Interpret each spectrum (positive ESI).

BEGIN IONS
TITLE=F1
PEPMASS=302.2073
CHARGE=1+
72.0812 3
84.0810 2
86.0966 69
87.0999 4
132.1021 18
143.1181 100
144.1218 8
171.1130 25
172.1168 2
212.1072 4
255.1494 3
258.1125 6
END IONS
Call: Fragments: 143.1181 C7H15N2O+, 132.1021 C6H14NO2+, 86.0966 C5H12N+, 72.0812 C4H10N+. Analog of ValylIsoleucine (CCC(C)C(NC(=O)C(N)C(C)C)C(=O)O); mass difference +71.0371, +C3H5NO. So [M+H]+ of C14H27N3O4. The scaffold is a hypothesis. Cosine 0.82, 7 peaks. Observed at 2.3 min.

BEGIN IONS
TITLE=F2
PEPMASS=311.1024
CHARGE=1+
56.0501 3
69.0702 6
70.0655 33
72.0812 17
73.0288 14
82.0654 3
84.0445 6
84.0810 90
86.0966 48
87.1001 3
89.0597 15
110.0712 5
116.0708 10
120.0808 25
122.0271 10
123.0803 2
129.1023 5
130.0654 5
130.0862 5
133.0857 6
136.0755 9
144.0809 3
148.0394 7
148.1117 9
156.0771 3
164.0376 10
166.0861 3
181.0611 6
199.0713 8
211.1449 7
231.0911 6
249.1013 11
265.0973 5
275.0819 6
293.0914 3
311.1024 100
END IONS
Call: Fragments: 73.0288 C3H5O2+, 70.0655 C4H8N+. Formula only (level 4): C17H14N2O4, [M+H]+. Observed at 2.3 min.

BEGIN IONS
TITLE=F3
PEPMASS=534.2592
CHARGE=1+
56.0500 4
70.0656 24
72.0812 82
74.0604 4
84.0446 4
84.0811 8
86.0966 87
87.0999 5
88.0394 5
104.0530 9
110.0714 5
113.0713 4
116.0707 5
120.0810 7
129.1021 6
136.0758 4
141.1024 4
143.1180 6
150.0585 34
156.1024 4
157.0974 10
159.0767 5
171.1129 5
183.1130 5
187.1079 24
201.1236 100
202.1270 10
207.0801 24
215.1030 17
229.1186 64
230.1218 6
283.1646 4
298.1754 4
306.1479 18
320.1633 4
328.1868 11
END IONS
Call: Main product ions: 201.1236 C9H17N2O3+, 86.0966 C5H12N+, 72.0812 C4H10N+. Ion C22H40N5O8S+, likely [M+H]+ of C22H39N5O8S; structure open. Likely class: Polypeptides. Estimated probability 1.00. Observed at 2.3 min.

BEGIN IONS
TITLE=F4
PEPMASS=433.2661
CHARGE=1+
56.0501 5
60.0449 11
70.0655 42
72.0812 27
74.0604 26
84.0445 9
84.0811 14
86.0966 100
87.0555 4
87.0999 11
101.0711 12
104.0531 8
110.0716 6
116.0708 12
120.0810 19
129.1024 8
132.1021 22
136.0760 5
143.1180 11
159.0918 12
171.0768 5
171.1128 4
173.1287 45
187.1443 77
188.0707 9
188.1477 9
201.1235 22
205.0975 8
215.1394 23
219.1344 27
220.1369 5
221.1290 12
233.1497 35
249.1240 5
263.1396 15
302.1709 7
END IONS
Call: Fragments: 187.1443 C9H19N2O2+, 173.1287 C8H17N2O2+, 86.0966 C5H12N+. Ion C19H37N4O7+, likely [M+H]+ of C19H36N4O7; structure open. Estimated probability 0.91. Observed at 2.4 min.

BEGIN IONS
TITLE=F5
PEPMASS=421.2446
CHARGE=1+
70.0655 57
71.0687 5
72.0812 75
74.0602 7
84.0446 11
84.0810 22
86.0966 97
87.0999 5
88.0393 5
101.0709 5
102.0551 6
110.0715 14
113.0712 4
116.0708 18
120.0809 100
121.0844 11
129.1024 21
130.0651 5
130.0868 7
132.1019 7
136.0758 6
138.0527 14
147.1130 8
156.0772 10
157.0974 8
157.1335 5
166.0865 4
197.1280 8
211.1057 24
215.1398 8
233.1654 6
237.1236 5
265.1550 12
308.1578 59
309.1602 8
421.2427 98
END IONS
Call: Ion C19H34N4NaO5+, likely [M+Na]+ of C19H34N4O5; structure open. Estimated probability 0.91. Observed at 2.4 min.
Structure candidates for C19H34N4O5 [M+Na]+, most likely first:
- Ile-Gly-Leu-Pro, CCC(C)C(N)C(=O)NCC(=O)NC(CC(C)C)C(=O)N1CCCC1C(=O)O, p=7%
- CCC(C)C(N)C(=O)NCC(=O)NC(C(=O)N1CCCC1C(=O)O)C(C)CC (in silico), p=6%
- CCC(C)C(NC(=O)CNC(=O)C(N)CC(C)C)C(=O)N1CCCC1C(=O)O (in silico), p=3%
- something else, p=84%

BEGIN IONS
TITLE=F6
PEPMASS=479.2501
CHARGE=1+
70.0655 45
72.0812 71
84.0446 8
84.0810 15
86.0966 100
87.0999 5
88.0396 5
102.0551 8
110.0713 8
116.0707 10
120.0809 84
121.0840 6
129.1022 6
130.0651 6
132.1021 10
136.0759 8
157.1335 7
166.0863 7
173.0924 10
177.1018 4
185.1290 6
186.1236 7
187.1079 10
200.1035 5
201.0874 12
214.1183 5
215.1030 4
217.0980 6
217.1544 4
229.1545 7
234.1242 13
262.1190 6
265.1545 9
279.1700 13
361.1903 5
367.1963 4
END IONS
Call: Fragment formulas: 86.0966 C5H12N+, 84.0810 C5H10N+, 72.0812 C4H10N+, 70.0655 C4H8N+. Ion C23H35N4O7+, likely [M+H]+ of C23H34N4O7; structure open. Estimated probability 0.97. Observed at 2.5 min.

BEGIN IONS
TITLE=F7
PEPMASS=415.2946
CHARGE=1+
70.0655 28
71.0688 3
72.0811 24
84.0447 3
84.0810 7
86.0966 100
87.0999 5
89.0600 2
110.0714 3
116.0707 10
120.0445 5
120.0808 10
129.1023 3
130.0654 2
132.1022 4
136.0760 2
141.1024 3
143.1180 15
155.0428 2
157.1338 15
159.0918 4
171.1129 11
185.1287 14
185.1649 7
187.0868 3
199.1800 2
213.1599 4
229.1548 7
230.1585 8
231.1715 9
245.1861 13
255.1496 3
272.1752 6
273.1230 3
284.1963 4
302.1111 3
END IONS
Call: Ion C20H39N4O5+, likely [M+H]+ of C20H38N4O5; structure open. Likely class: Polypeptides. Estimated probability 0.97. Observed at 2.5 min.

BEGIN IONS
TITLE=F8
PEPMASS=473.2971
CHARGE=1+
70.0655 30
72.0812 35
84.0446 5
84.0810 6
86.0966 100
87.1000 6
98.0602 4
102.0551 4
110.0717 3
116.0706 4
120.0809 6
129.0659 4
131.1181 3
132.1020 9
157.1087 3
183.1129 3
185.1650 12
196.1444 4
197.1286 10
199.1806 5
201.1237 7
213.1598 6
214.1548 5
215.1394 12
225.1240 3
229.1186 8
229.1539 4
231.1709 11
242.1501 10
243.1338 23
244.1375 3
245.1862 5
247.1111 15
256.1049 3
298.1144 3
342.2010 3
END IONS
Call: Ion C22H41N4O7+, likely [M+H]+ of C22H40N4O7; structure open. Estimated probability 0.98. Observed at 2.5 min.

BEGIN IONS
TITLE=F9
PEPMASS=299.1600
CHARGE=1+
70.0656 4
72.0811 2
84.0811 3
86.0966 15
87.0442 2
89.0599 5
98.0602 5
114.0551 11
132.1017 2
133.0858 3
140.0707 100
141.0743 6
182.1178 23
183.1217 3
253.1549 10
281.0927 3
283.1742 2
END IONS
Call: Ion C14H23N2O5+, likely [M+H]+ of C14H22N2O5; structure open. Estimated probability 0.98. Observed at 2.6 min.

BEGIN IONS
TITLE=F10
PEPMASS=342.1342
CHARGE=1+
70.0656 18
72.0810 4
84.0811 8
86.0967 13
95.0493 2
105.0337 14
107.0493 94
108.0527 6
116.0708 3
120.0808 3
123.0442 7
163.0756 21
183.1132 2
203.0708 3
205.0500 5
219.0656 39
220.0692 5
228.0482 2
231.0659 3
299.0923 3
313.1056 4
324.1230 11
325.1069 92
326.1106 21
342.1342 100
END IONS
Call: Ion formula C19H20NO5+; adduct and structure open. Estimated probability 0.93. Observed at 2.7 min.

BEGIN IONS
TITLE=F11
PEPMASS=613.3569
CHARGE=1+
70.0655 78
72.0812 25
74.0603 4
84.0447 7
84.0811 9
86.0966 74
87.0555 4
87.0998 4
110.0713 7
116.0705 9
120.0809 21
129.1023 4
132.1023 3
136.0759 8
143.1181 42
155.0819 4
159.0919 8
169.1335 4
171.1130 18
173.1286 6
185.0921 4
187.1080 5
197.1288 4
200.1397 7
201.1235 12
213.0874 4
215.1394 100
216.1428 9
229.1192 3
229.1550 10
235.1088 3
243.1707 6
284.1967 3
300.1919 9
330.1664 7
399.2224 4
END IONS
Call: Ion C28H49N6O9+, likely [M+H]+ of C28H48N6O9; structure open. Estimated probability 0.99. Observed at 2.7 min.

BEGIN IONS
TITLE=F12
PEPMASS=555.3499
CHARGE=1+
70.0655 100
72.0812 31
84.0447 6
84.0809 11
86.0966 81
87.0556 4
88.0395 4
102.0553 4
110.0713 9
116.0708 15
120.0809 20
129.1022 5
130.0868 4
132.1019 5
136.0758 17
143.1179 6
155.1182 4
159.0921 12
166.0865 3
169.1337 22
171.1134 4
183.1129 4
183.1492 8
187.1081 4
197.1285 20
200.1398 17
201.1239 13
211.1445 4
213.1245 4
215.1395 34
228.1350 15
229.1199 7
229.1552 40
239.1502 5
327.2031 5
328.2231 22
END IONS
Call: Ion C26H47N6O7+, likely [M+H]+ of C26H46N6O7; structure open. Estimated probability 0.95. Observed at 2.8 min.

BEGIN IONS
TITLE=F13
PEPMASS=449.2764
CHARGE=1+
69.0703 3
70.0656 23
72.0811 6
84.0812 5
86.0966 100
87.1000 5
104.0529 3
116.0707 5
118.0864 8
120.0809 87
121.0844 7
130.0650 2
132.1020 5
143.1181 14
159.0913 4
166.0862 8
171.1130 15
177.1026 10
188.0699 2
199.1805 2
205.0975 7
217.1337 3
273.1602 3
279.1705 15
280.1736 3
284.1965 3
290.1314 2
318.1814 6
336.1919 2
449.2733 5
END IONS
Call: Ion C23H37N4O5+, likely [M+H]+ of C23H36N4O5; structure open. Estimated probability 0.96. Observed at 3.0 min.

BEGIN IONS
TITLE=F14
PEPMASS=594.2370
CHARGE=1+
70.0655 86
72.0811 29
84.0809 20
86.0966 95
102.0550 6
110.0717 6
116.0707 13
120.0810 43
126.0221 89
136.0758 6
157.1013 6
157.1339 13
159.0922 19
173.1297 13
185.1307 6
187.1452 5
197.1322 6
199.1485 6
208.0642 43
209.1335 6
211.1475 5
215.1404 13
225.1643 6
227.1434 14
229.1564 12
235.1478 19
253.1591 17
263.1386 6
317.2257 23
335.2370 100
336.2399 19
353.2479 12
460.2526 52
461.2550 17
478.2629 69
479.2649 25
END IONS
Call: Ion formula C26H44NO10S2+; adduct and structure open. Likely class: Steroids and steroid derivatives. Estimated probability 1.00. Observed at 3.0 min.

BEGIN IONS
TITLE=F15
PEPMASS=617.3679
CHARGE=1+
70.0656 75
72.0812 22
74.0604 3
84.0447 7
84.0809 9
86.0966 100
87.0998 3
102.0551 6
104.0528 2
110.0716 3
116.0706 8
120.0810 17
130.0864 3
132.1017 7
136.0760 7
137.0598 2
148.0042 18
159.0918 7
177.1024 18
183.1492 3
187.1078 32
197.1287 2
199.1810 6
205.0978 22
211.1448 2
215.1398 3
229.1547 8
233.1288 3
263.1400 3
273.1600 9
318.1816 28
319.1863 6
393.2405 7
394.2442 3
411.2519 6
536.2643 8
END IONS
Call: Fragments: 187.1078 C8H15N2O3+, 86.0966 C5H12N+, 70.0656 C4H8N+. Ion C31H49N6O7+, likely [M+H]+ of C31H48N6O7; structure open. Estimated probability 0.92. Observed at 3.0 min.

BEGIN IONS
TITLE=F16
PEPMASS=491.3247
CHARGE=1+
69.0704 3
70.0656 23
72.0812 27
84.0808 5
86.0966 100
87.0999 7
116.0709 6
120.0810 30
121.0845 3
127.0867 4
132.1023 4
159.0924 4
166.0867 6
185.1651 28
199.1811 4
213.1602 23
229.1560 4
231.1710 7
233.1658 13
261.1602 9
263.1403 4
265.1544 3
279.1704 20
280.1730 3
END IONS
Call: Fragment formulas: 279.1704 C15H23N2O3+, 213.1602 C11H21N2O2+, 185.1651 C10H21N2O+, 86.0966 C5H12N+, 72.0812 C4H10N+, 70.0656 C4H8N+. Ion C26H43N4O5+, likely [M+H]+ of C26H42N4O5; structure open. Estimated probability 0.98. Observed at 3.0 min.

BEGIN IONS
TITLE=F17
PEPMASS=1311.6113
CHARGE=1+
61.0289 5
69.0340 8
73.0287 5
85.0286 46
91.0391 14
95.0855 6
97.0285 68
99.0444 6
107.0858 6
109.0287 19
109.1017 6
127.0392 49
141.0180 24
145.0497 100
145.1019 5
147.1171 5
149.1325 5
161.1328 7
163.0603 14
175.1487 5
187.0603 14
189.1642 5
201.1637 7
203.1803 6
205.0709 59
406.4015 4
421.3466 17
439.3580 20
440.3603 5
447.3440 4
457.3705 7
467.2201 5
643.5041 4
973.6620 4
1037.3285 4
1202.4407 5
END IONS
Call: Ion C61H99O30+, likely [M+H]+ of C61H98O30; structure open. Estimated probability 0.90. Observed at 3.1 min.

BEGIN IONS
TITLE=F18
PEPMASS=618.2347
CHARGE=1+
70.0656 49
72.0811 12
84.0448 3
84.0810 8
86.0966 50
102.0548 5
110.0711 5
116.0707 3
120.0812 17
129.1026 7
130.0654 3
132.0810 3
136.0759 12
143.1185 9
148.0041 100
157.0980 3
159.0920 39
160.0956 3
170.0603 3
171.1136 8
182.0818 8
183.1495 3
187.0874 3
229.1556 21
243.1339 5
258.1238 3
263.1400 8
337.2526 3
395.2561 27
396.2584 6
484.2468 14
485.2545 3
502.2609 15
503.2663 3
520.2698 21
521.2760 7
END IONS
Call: Ion C26H45NNaO10S2+, likely [M+Na]+ of C26H45NO10S2; structure open. Estimated probability 0.94. Observed at 3.2 min.
Structure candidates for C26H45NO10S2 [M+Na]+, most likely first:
- CC(CCC(=O)NCCS(=O)(=O)O)C1CCC2C3C(OS(=O)(=O)O)CC4CC(O)CCC4(C)C3CC(O)C12C, p=10%
- 3-Sulfocholyltaurine, CC(CCC(=O)NCCS(=O)(=O)O)C1CCC2C3C(O)CC4CC(OS(=O)(=O)O)CCC4(C)C3CC(O)C12C, p=9%
- CC(CCC(=O)NCCS(=O)(=O)O)C1CCC2C3C(OS(=O)(=O)O)C(O)C4CC(O)CCC4(C)C3CCC12C, p=6%
- something else, p=75%

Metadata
Source: Mus musculus
Instrument: QExactive
Material: feces
Strain: DBA/2J
Time: 1 week
Study: Mouse Paroxetine administration
Repository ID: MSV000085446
